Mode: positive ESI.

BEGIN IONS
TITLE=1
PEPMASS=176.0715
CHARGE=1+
56.966 9
69.071 14
72.081 8
77.006 16
84.082 8
86.097 14
118.065 6 C8H8N+ (C2H2O2 lost)
120.081 17 C8H10N+ (C2O2 lost)
130.065 100 C9H8N+ (CH2O2 lost)
132.044 13 C8H6NO+ (C2H4O lost)
144.046 7 C9H6NO+ (CH4O lost)
148.076 38 C9H10NO+ (CO lost)
158.060 48 C10H8NO+ (H2O lost)
176.070 44 C10H10NO2+ (precursor)
END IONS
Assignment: C10H10NO2+; most likely C10H9NO2 as [M+H]+. No structure assigned. Retention 6.2 min.

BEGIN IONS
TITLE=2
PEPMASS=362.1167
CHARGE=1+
69.070 6 C5H9+
70.066 27 C4H8N+
71.050 100 C4H7O+
72.081 9 C4H10N+
84.045 7 C4H6NO+
84.081 31 C5H10N+
86.097 27 C5H12N+
92.030 10
112.076 9 C6H10NO+
114.091 21 C6H12NO+
143.118 32 C7H15N2O+
162.055 6 C9H8NO2+
169.133 51
204.103 16 C12H14NO2+ (C5H6N2O2S lost)
217.096 6
217.146 6
233.127 8
330.181 9
END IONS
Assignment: Ion formula probably C17H20N3O4S+. Retention 6.7 min.

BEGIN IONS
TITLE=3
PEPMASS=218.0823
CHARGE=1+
55.019 18 C3H3O+ (C9H9NO2 lost)
72.045 8 C3H6NO+ (C9H6O2 lost)
91.055 21 C7H7+ (C5H5NO3 lost)
100.040 34 C4H6NO2+ (C8H6O lost)
107.049 17 C7H7O+ (C5H5NO2 lost)
119.049 100 C8H7O+ (C4H5NO2 lost)
134.060 5 C8H8NO+ (C4H4O2 lost)
136.076 60 C8H10NO+ (C4H2O2 lost)
145.065 8 C10H9O+ (C2H3NO2 lost)
147.080 4 C10H11O+ (C2HNO2 lost)
148.076 5 C9H10NO+ (C3H2O2 lost)
158.060 4
162.055 7 C9H8NO2+ (C3H4O lost)
172.076 30 C11H10NO+ (CH2O2 lost)
173.060 11 C11H9O2+ (CH3NO lost)
190.086 21 C11H12NO2+ (CO lost)
200.071 42 C12H10NO2+ (H2O lost)
218.081 19 C12H12NO3+ (precursor)
END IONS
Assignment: Composition C12H12NO3+; not identified further. Retention 7.3 min.
Possible structures for C12H13NO4 [M+H-H2O]+ (probability): O=C1CCC(=O)N1CC(O)c1ccc(O)cc1 (in silico): 8%; O=C(O)CCC(=O)NC=Cc1ccc(O)cc1 (in silico): 6%; something else: 86%

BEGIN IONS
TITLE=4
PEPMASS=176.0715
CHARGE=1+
55.055 1
69.070 2
77.006 2
84.082 2
86.097 3
100.076 2
103.971 1
117.057 2
118.066 2
120.081 11 C8H10N+ (C2O2 lost)
130.065 100 C9H8N+ (CH2O2 lost)
132.045 33 C8H6NO+ (C2H4O lost)
134.050 1
134.081 1
148.076 32 C9H10NO+ (CO lost)
153.103 1
158.060 39 C10H8NO+ (H2O lost)
176.070 12 C10H10NO2+ (precursor)
END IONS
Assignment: C10H10NO2+; most likely C10H9NO2 as [M+H]+. No structure assigned. Retention 5.7 min.

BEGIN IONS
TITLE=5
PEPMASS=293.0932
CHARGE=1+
57.071 2
70.041 4
84.081 2
86.097 2
95.086 2
130.066 2
131.069 3
160.075 2
205.076 15 C14H9N2+ (C3H4O3 lost)
218.878 1
233.071 36 C15H9N2O+ (C2H4O2 lost)
251.082 100 C15H11N2O2+ (C2H2O lost)
275.083 2
275.116 1
275.218 1
279.077 29 C16H11N2O3+ (CH2 lost)
279.105 2
293.093 5 C17H13N2O3+ (precursor)
END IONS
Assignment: C17H13N2O3+; most likely C17H12N2O3 as [M+H]+. No structure assigned. Retention 12.9 min.
Possible structures for C17H12N2O3 [M+H]+ (probability): methyl 1-(furan-3-yl)-9H-pyrido[3,4-b]indole-3-carboxylate, COC(=O)c1cc2c([nH]c3ccccc32)c(-c2ccoc2)n1: 38%; methyl 1-(furan-2-yl)-9H-pyrido[3,4-b]indole-3-carboxylate, COC(=O)c1cc2c([nH]c3ccccc32)c(-c2ccco2)n1: 21%; something else: 41%

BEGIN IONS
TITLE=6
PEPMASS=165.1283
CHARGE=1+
55.055 28 C4H7+ (C7H10O lost)
67.055 45 C5H7+ (C6H10O lost)
69.034 31 C4H5O+ (C7H12 lost)
69.071 35 C5H9+ (C6H8O lost)
79.055 11 C6H7+ (C5H10O lost)
81.070 100 C6H9+ (C5H8O lost)
83.050 11 C5H7O+ (C6H10 lost)
93.070 14 C7H9+ (C4H8O lost)
95.050 21 C6H7O+ (C5H10 lost)
95.086 76 C7H11+ (C4H6O lost)
105.070 12 C8H9+ (C3H8O lost)
109.065 35 C7H9O+ (C4H8 lost)
109.102 25 C8H13+ (C3H4O lost)
119.086 15 C9H11+ (C2H6O lost)
123.080 11 C8H11O+ (C3H6 lost)
123.117 11 C9H15+ (C2H2O lost)
147.117 13 C11H15+ (H2O lost)
165.127 40 C11H17O+ (precursor)
END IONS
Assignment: Composition C11H17O+; not identified further. Retention 12.4 min.

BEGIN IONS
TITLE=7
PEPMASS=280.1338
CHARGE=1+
69.070 5 C5H9+
70.066 6 C4H8N+
84.081 26 C5H10N+ (C13H8O2 lost)
86.097 9
92.030 5
95.086 4 C7H11+ (C11H7NO2 lost)
118.066 8 C8H8N+ (C10H10O2 lost)
123.081 5 C8H11O+ (C10H7NO lost)
130.065 4 C9H8N+ (C9H10O2 lost)
135.081 7 C9H11O+ (C9H7NO lost)
156.044 7 C10H6NO+ (C8H12O lost)
224.144 100 C16H18N+ (C2O2 lost)
234.127 4
237.115 6
238.087 10 C15H12NO2+ (C3H6 lost)
252.138 11 C17H18NO+ (CO lost)
262.122 5
280.133 94 C18H18NO2+ (precursor)
END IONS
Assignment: Ion C18H18NO2+; neutral C18H17NO2, RDBE 11; structure open. Retention 12.2 min.

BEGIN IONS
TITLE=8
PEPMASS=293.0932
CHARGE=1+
69.071 3
81.071 3
84.081 11
86.097 7
95.086 2
109.102 3
122.061 3
130.066 4 C9H8N+ (C8H5NO3 lost)
131.069 8
160.076 3
205.076 18 C14H9N2+ (C3H4O3 lost)
220.169 4
233.071 33 C15H9N2O+ (C2H4O2 lost)
251.082 100 C15H11N2O2+ (C2H2O lost)
275.221 4
276.233 3
279.076 28 C16H11N2O3+ (CH2 lost)
293.093 2 C17H13N2O3+ (precursor)
END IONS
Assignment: C17H13N2O3+; most likely C17H12N2O3 as [M+H]+. No structure assigned. Retention 12.9 min.
Possible structures for C17H12N2O3 [M+H]+ (probability): methyl 1-(furan-3-yl)-9H-pyrido[3,4-b]indole-3-carboxylate, COC(=O)c1cc2c([nH]c3ccccc32)c(-c2ccoc2)n1: 38%; methyl 1-(furan-2-yl)-9H-pyrido[3,4-b]indole-3-carboxylate, COC(=O)c1cc2c([nH]c3ccccc32)c(-c2ccco2)n1: 21%; something else: 41%

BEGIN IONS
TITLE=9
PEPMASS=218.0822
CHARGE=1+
57.071 5
70.066 4
71.086 6
72.081 2
86.097 4
88.076 14
105.034 4
106.087 8
117.057 5
130.065 100 C9H8N+ (C3H4O3 lost)
156.081 2
158.060 60 C10H8NO+ (C2H4O2 lost)
168.045 2
186.055 7 C11H8NO2+ (CH4O lost)
186.092 3
190.086 22 C11H12NO2+ (CO lost)
200.071 3
218.082 7 C12H12NO3+ (precursor)
END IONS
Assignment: C12H12NO3+; most likely C12H11NO3 as [M+H]+. No structure assigned. Likely class: Indoles and derivatives. Retention 10.1 min.
Possible structures for C12H11NO3 [M+H]+ (probability): methyl 3-(1H-indol-3-yl)-2-oxopropanoate, COC(=O)C(=O)Cc1c[nH]c2ccccc12: 45%; methyl (E)-3-hydroxy-2-(1H-indol-3-yl)prop-2-enoate, COC(=O)C(=CO)c1c[nH]c2ccccc12: 10%; methyl 2-(2-formyl-1H-indol-3-yl)acetate, COC(=O)Cc1c(C=O)[nH]c2ccccc12: 4%; something else: 41%

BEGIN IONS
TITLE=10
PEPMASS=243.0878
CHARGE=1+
170.071 1
172.087 26 C10H10N3+ (C2HNO2 lost)
174.102 1
190.097 1
198.066 4 C11H8N3O+ (CH3NO lost)
200.082 9 C11H10N3O+ (HNCO lost)
216.077 25 C11H10N3O2+ (HCN lost)
218.093 1
243.088 100 C12H11N4O2+ (precursor)
END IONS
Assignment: Neutral formula C12H10N4O2 ([M+H]+); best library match lumichrome, SMILES Cc1cc2nc3nc(O)nc(O)c3nc2cc1C. Belongs to Pteridines and derivatives. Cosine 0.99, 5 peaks. Retention 7.9 min.

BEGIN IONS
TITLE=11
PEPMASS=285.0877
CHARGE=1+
57.071 4
62.061 4
67.055 2
71.050 2
86.097 9
100.076 3
115.022 3
130.066 3
157.021 2
171.186 4
229.061 7 C12H9N2O3+ (C3H4O lost)
235.216 13
239.155 3
243.076 100 C13H11N2O3+ (C2H2O lost)
271.071 24 C14H11N2O4+ (CH2 lost)
END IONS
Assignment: C15H13N2O4+; most likely C15H12N2O4 as [M+H]+. No structure assigned. Retention 11.4 min.
Possible structures for C15H12N2O4 [M+H]+ (probability): dimethyl 9H-pyrido[3,4-b]indole-1,3-dicarboxylate, COC(=O)c1cc2c([nH]c3ccccc32)c(C(=O)OC)n1: 37%; methyl 4-acetyloxy-9H-pyrido[3,4-b]indole-1-carboxylate, COC(=O)c1ncc(OC(C)=O)c2c1[nH]c1ccccc12: 9%; methyl 6-methoxy-1-oxo-4H-4,7-phenanthroline-3-carboxylate, COC(=O)c1cc(=O)c2c(cc(OC)c3ncccc32)[nH]1: 3%; something else: 51%

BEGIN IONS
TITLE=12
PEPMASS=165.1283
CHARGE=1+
55.055 15 C4H7+ (C7H10O lost)
67.055 60 C5H7+ (C6H10O lost)
69.071 10 C5H9+ (C6H8O lost)
81.071 96 C6H9+ (C5H8O lost)
93.071 11 C7H9+ (C4H8O lost)
95.050 9 C6H7O+ (C5H10 lost)
95.086 100 C7H11+ (C4H6O lost)
105.070 15 C8H9+ (C3H8O lost)
107.086 9 C8H11+ (C3H6O lost)
109.065 13 C7H9O+ (C4H8 lost)
109.102 55 C8H13+ (C3H4O lost)
119.086 13 C9H11+ (C2H6O lost)
121.102 12 C9H13+ (C2H4O lost)
123.081 12 C8H11O+ (C3H6 lost)
123.117 18 C9H15+ (C2H2O lost)
142.967 15
147.117 28 C11H15+ (H2O lost)
165.127 51 C11H17O+ (precursor)
END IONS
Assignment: Composition C11H17O+; not identified further. Retention 12.4 min.

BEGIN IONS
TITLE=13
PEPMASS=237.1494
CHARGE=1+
55.055 7 C4H7+ (C10H14O3 lost)
67.055 14 C5H7+ (C9H14O3 lost)
69.071 16 C5H9+ (C9H12O3 lost)
81.070 42 C6H9+ (C8H12O3 lost)
83.086 18 C6H11+ (C8H10O3 lost)
93.070 9 C7H9+ (C7H12O3 lost)
95.086 100 C7H11+ (C7H10O3 lost)
97.102 12 C7H13+ (C7H8O3 lost)
107.086 21 C8H11+ (C6H10O3 lost)
109.102 85 C8H13+ (C6H8O3 lost)
121.101 58 C9H13+ (C5H8O3 lost)
123.117 38 C9H15+ (C5H6O3 lost)
135.117 15 C10H15+ (C4H6O3 lost)
137.132 18 C10H17+ (C4H4O3 lost)
149.133 8 C11H17+ (C3H4O3 lost)
163.112 10 C11H15O+ (C3H6O2 lost)
177.164 24
219.175 7
END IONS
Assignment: Composition C14H21O3+; not identified further. Retention 13.8 min.

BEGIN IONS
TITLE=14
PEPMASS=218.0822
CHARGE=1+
55.019 18 C3H3O+ (C9H9NO2 lost)
72.045 8 C3H6NO+ (C9H6O2 lost)
91.055 21 C7H7+ (C5H5NO3 lost)
100.040 34 C4H6NO2+ (C8H6O lost)
107.050 17 C7H7O+ (C5H5NO2 lost)
119.049 100 C8H7O+ (C4H5NO2 lost)
134.060 4 C8H8NO+ (C4H4O2 lost)
136.076 56 C8H10NO+ (C4H2O2 lost)
145.065 7 C10H9O+ (C2H3NO2 lost)
147.080 4 C10H11O+ (C2HNO2 lost)
148.076 5 C9H10NO+ (C3H2O2 lost)
162.055 5 C9H8NO2+ (C3H4O lost)
162.091 4
172.076 28 C11H10NO+ (CH2O2 lost)
173.060 11 C11H9O2+ (CH3NO lost)
190.086 20 C11H12NO2+ (CO lost)
200.071 39 C12H10NO2+ (H2O lost)
218.081 18 C12H12NO3+ (precursor)
END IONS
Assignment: Composition C12H12NO3+; not identified further. Retention 7.3 min.
Possible structures for C12H13NO4 [M+H-H2O]+ (probability): O=C1CCC(=O)N1CC(O)c1ccc(O)cc1 (in silico): 8%; O=C(O)CCC(=O)NC=Cc1ccc(O)cc1 (in silico): 6%; something else: 86%

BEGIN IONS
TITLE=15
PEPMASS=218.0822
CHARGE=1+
55.019 20 C3H3O+ (C9H9NO2 lost)
72.045 9 C3H6NO+ (C9H6O2 lost)
91.055 21 C7H7+ (C5H5NO3 lost)
100.040 39 C4H6NO2+ (C8H6O lost)
107.049 21 C7H7O+ (C5H5NO2 lost)
119.049 100 C8H7O+ (C4H5NO2 lost)
134.060 7 C8H8NO+ (C4H4O2 lost)
136.076 64 C8H10NO+ (C4H2O2 lost)
145.065 9 C10H9O+ (C2H3NO2 lost)
148.076 4 C9H10NO+ (C3H2O2 lost)
158.060 5 C10H8NO+ (C2H4O2 lost)
162.055 7 C9H8NO2+ (C3H4O lost)
172.076 29 C11H10NO+ (CH2O2 lost)
173.060 13 C11H9O2+ (CH3NO lost)
186.091 8
190.086 25 C11H12NO2+ (CO lost)
200.071 44 C12H10NO2+ (H2O lost)
218.081 23 C12H12NO3+ (precursor)
END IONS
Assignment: Composition C12H12NO3+; not identified further. Retention 10.1 min.
Possible structures for C12H13NO4 [M+H-H2O]+ (probability): O=C1CCC(=O)N1CC(O)c1ccc(O)cc1 (in silico): 8%; O=C(O)CCC(=O)NC=Cc1ccc(O)cc1 (in silico): 6%; something else: 86%

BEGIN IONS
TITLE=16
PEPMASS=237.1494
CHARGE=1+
55.055 31 C4H7+ (C10H14O3 lost)
57.071 33 C4H9+ (C10H12O3 lost)
69.071 50 C5H9+ (C9H12O3 lost)
81.070 61 C6H9+ (C8H12O3 lost)
83.086 37 C6H11+ (C8H10O3 lost)
92.036 31
95.086 100 C7H11+ (C7H10O3 lost)
107.086 53 C8H11+ (C6H10O3 lost)
109.102 57 C8H13+ (C6H8O3 lost)
119.086 37 C9H11+ (C5H10O3 lost)
121.101 44 C9H13+ (C5H8O3 lost)
123.117 40 C9H15+ (C5H6O3 lost)
133.102 24 C10H13+ (C4H8O3 lost)
135.117 37 C10H15+ (C4H6O3 lost)
153.024 27
END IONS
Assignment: Composition C14H21O3+; not identified further. Retention 13.7 min.

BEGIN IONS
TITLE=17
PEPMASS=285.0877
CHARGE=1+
57.034 3
57.071 4
62.061 29
69.071 3
71.050 4 C4H7O+
81.070 5
86.097 8
92.037 6
95.086 7
99.080 3
127.012 3
229.062 5 C12H9N2O3+ (C3H4O lost)
235.218 4
243.077 100 C13H11N2O3+ (C2H2O lost)
267.214 18
271.071 29 C14H11N2O4+ (CH2 lost)
END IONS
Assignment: C15H13N2O4+; most likely C15H12N2O4 as [M+H]+. No structure assigned. Retention 11.4 min.
Possible structures for C15H12N2O4 [M+H]+ (probability): dimethyl 9H-pyrido[3,4-b]indole-1,3-dicarboxylate, COC(=O)c1cc2c([nH]c3ccccc32)c(C(=O)OC)n1: 37%; methyl 4-acetyloxy-9H-pyrido[3,4-b]indole-1-carboxylate, COC(=O)c1ncc(OC(C)=O)c2c1[nH]c1ccccc12: 9%; methyl 6-methoxy-1-oxo-4H-4,7-phenanthroline-3-carboxylate, COC(=O)c1cc(=O)c2c(cc(OC)c3ncccc32)[nH]1: 3%; something else: 51%

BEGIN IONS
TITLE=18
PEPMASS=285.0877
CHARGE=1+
62.061 4
72.082 3
84.081 4
86.097 5
169.076 18 C11H9N2+ (C4H4O4 lost)
193.076 3
195.055 23 C12H7N2O+ (C3H6O3 lost)
211.087 12 C13H11N2O+ (C2H2O3 lost)
213.066 75 C12H9N2O2+ (C3H4O2 lost)
221.071 10 C14H9N2O+ (CH2O2 + H2O lost)
221.203 3
237.196 11
239.081 8
255.077 4
257.092 100 C14H13N2O3+ (CO lost)
267.076 5
267.207 24
285.087 71 C15H13N2O4+ (precursor)
END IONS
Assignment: C15H13N2O4+; most likely C15H12N2O4 as [M+H]+. No structure assigned. Likely class: Harmala alkaloids. Retention 9.5 min.
Possible structures for C15H12N2O4 [M+H]+ (probability): O=C(O)c1cc2c([nH]c3ccccc32)c(C(=O)CCO)n1 (in silico): 12%; CC(O)C(=O)c1nc(C(=O)O)cc2c1[nH]c1ccccc12 (in silico): 3%; O=C(CC(O)C(=O)O)c1nccc2c1[nH]c1ccccc12 (in silico): 3%; something else: 82%

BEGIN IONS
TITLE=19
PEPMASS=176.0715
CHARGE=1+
55.019 3
69.071 9
84.081 5
86.097 7
94.066 7 C6H8N+ (C4H2O2 lost)
106.066 7 C7H8N+ (C3H2O2 lost)
121.027 3
121.038 3
122.096 5
130.065 14 C9H8N+ (CH2O2 lost)
134.061 5 C8H8NO+ (C2H2O lost)
148.040 5 C8H6NO2+ (C2H4 lost)
148.076 100 C9H10NO+ (CO lost)
158.060 4
176.071 58 C10H10NO2+ (precursor)
END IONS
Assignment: Composition C10H10NO2+; not identified further. Retention 6.4 min.
Possible structures for C10H11NO3 [M+H-H2O]+ (probability): 4-(2-aminophenyl)-4-oxobutanoic acid, Nc1ccccc1C(=O)CCC(=O)O: 30%; 4-Anilino-4-oxobutanoic acid, O=C(O)CCC(=O)Nc1ccccc1: 4%; something else: 66%

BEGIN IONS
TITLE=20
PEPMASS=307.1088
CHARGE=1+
81.045 4
86.097 3
92.031 3
107.906 3
109.102 3
117.071 3
120.045 38 C7H6NO+ (C11H9NO2 lost)
148.039 15 C8H6NO2+ (C10H9NO lost)
160.076 100 C10H10NO+ (C8H5NO2 lost)
187.123 18
188.071 45 C11H10NO2+ (C7H5NO lost)
189.139 7
215.118 35
233.129 12
246.078 5
261.106 4
289.228 4
293.894 4
END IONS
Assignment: Composition C18H15N2O3+; not identified further. Retention 11.0 min.

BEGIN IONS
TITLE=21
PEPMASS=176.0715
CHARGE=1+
62.063 5
69.071 10
70.066 8
77.006 11
84.082 9
86.097 7
120.081 21 C8H10N+ (C2O2 lost)
130.065 100 C9H8N+ (CH2O2 lost)
132.045 26 C8H6NO+ (C2H4O lost)
148.076 31 C9H10NO+ (CO lost)
158.060 50 C10H8NO+ (H2O lost)
159.100 8
176.070 50 C10H10NO2+ (precursor)
END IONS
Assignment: C10H10NO2+; most likely C10H9NO2 as [M+H]+. No structure assigned. Retention 6.2 min.

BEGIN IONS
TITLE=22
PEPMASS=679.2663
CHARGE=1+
59.895 5
84.045 14 C4H6NO+
116.071 7 C5H10NO2+
126.055 36 C6H8NO2+
138.055 100 C7H8NO2+
144.066 11 C6H10NO3+
148.061 17 C5H10NO4+
168.065 21 C8H10NO3+
186.077 16 C8H12NO4+
204.087 13 C8H14NO5+
301.832 6
433.727 6
END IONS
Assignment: C27H42N4O16, [M+H]+: (NAG)(anNAM)-Ae or an isomer (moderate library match). C1OC2OC1C(OC1OC(CO)C(O)C(O)C1NC(C)=O)C(OC(C)C(=O)NC(C)C(=O)NC(CCC(=O)O)C(=O)O)C2NC(C)=O. Compound class: Organic acids and derivatives / Carboxylic acids and derivatives. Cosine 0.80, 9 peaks. Retention 4.4 min.

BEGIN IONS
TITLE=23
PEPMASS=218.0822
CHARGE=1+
70.066 10 C4H8N+ (C8H4O3 lost)
72.045 15 C3H6NO+ (C9H6O2 lost)
72.081 21
84.045 16 C4H6NO+ (C8H6O2 lost)
84.081 20
86.097 26
91.055 21 C7H7+ (C5H5NO3 lost)
100.040 42 C4H6NO2+ (C8H6O lost)
100.076 48
107.050 10 C7H7O+ (C5H5NO2 lost)
119.049 100 C8H7O+ (C4H5NO2 lost)
136.076 38 C8H10NO+ (C4H2O2 lost)
159.064 14
172.075 31 C11H10NO+ (CH2O2 lost)
187.087 33
190.086 14 C11H12NO2+ (CO lost)
200.071 58 C12H10NO2+ (H2O lost)
218.080 35 C12H12NO3+ (precursor)
END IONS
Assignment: Composition C12H12NO3+; not identified further. Retention 5.1 min.
Possible structures for C12H13NO4 [M+H-H2O]+ (probability): O=C1CCC(=O)N1CC(O)c1ccc(O)cc1 (in silico): 8%; O=C(O)CCC(=O)NC=Cc1ccc(O)cc1 (in silico): 6%; something else: 86%

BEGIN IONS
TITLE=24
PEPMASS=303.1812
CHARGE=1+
70.066 33 C4H8N+
72.082 20 C4H10N+
84.081 26 C5H10N+
86.097 49 C5H12N+
98.061 9 C5H8NO+
100.077 16 C5H10NO+
112.112 9 C7H14N+ (C9H9N3O2 lost)
114.092 10 C6H12NO+ (C10H11N3O lost)
120.045 100 C7H6NO+ (C9H17N3O lost)
128.107 9 C7H14NO+ (C9H9N3O lost)
129.103 24 C6H13N2O+ (C10H10N2O lost)
131.061 37 C8H7N2+ (C8H16N2O2 lost)
143.119 14 C7H15N2O+ (C9H8N2O lost)
184.146 22 C9H18N3O+ (C7H5NO lost)
199.124 20 C13H15N2+ (C3H8N2O2 lost)
201.103 12 C12H13N2O+ (C4H10N2O lost)
204.114 21 C11H14N3O+ (C5H9NO lost)
303.182 79 C16H23N4O2+ (precursor)
END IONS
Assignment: C16H23N4O2+; most likely C16H22N4O2 as [M+H]+. No structure assigned. Retention 4.9 min.

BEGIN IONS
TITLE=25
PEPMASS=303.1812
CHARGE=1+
70.066 6 C4H8N+
72.081 9 C4H10N+
84.082 13 C5H10N+
86.097 14 C5H12N+
98.097 30 C6H12N+
100.076 6 C5H10NO+
114.092 6 C6H12NO+ (C10H11N3O lost)
126.055 6 C6H8NO2+ (C10H15N3 lost)
129.102 26 C6H13N2O+ (C10H10N2O lost)
130.106 13
131.082 9 C5H11N2O2+ (C11H12N2 lost)
140.071 11 C7H10NO2+ (C9H13N3 lost)
141.056 10
144.102 100 C7H14NO2+ (C9H9N3 lost)
155.118 6 C8H15N2O+ (C8H8N2O lost)
172.097 8
187.086 32 C11H11N2O+ (C5H12N2O lost)
303.179 7 C16H23N4O2+ (precursor)
END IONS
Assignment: Formula only (level 4): C16H22N4O2, [M+H]+. Retention 5.5 min.

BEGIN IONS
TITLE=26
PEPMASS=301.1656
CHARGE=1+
62.061 24 C2H8NO+
70.066 33 C4H8N+
72.081 14 C4H10N+
84.081 36 C5H10N+
86.097 35 C5H12N+
100.076 13 C5H10NO+
114.092 18 C6H12NO+ (C10H9N3O lost)
124.087 17 C6H10N3+ (C10H11NO2 lost)
130.066 18 C9H8N+ (C7H13N3O2 lost)
136.076 18 C8H10NO+ (C8H11N3O lost)
140.082 31 C6H10N3O+ (C10H11NO lost)
160.076 11 C10H10NO+ (C6H11N3O lost)
212.107 14 C14H14NO+ (C2H7N3O lost)
222.186 12
269.140 100 C15H17N4O+ (CH4O lost)
283.107 22
283.240 23
301.166 42 C16H21N4O2+ (precursor)
END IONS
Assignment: Formula only (level 4): C16H20N4O2, [M+H]+. Retention 7.1 min.

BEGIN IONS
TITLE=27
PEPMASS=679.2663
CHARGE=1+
71.080 6
83.006 6
84.045 9 C4H6NO+
109.091 6
126.055 37 C6H8NO2+
138.055 100 C7H8NO2+
138.111 6
144.066 13 C6H10NO3+
148.060 17 C5H10NO4+
168.066 24 C8H10NO3+
186.076 19 C8H12NO4+
204.088 7 C8H14NO5+
518.764 7
END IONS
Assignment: Formula C27H42N4O16, ion [M+H]+. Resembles (NAG)(anNAM)-Ae (CC(=O)NC1C(OC2C3COC(O3)C(NC(C)=O)C2OC(C)C(=O)NC(C)C(=O)NC(CCC(=O)O)C(=O)O)OC(CO)C(O)C1O) but not peak for peak; possibly an isomer. (Organic acids and derivatives / Carboxylic acids and derivatives). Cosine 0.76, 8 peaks. Retention 4.5 min.

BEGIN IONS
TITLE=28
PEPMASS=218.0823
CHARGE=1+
55.019 16 C3H3O+ (C9H9NO2 lost)
72.045 8 C3H6NO+ (C9H6O2 lost)
72.082 9
84.081 8
86.097 8
91.055 21 C7H7+ (C5H5NO3 lost)
100.040 40 C4H6NO2+ (C8H6O lost)
107.050 13 C7H7O+ (C5H5NO2 lost)
119.049 100 C8H7O+ (C4H5NO2 lost)
136.076 48 C8H10NO+ (C4H2O2 lost)
145.065 9 C10H9O+ (C2H3NO2 lost)
162.055 5 C9H8NO2+ (C3H4O lost)
172.076 28 C11H10NO+ (CH2O2 lost)
172.134 5
173.060 11 C11H9O2+ (CH3NO lost)
190.086 17 C11H12NO2+ (CO lost)
200.071 41 C12H10NO2+ (H2O lost)
218.082 17 C12H12NO3+ (precursor)
END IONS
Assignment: Composition C12H12NO3+; not identified further. Retention 4.2 min.
Possible structures for C12H13NO4 [M+H-H2O]+ (probability): O=C1CCC(=O)N1CC(O)c1ccc(O)cc1 (in silico): 8%; O=C(O)CCC(=O)NC=Cc1ccc(O)cc1 (in silico): 6%; something else: 86%

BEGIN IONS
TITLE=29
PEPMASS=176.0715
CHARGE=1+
130.065 3 C9H8N+ (CH2O2 lost)
133.063 1
149.116 1
158.060 20 C10H8NO+ (H2O lost)
161.047 1
176.071 100 C10H10NO2+ (precursor)
END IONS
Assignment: C10H10NO2+; most likely C10H9NO2 as [M+H]+. No structure assigned. Retention 4.9 min.

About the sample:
Sample origin: Caenorhabditis elegans
MS platform: Q Exactive HF
This injection: method: MS2 acquisition: prm; genotype: wild type (N2); material: spent medium (exo-metabolome)
Data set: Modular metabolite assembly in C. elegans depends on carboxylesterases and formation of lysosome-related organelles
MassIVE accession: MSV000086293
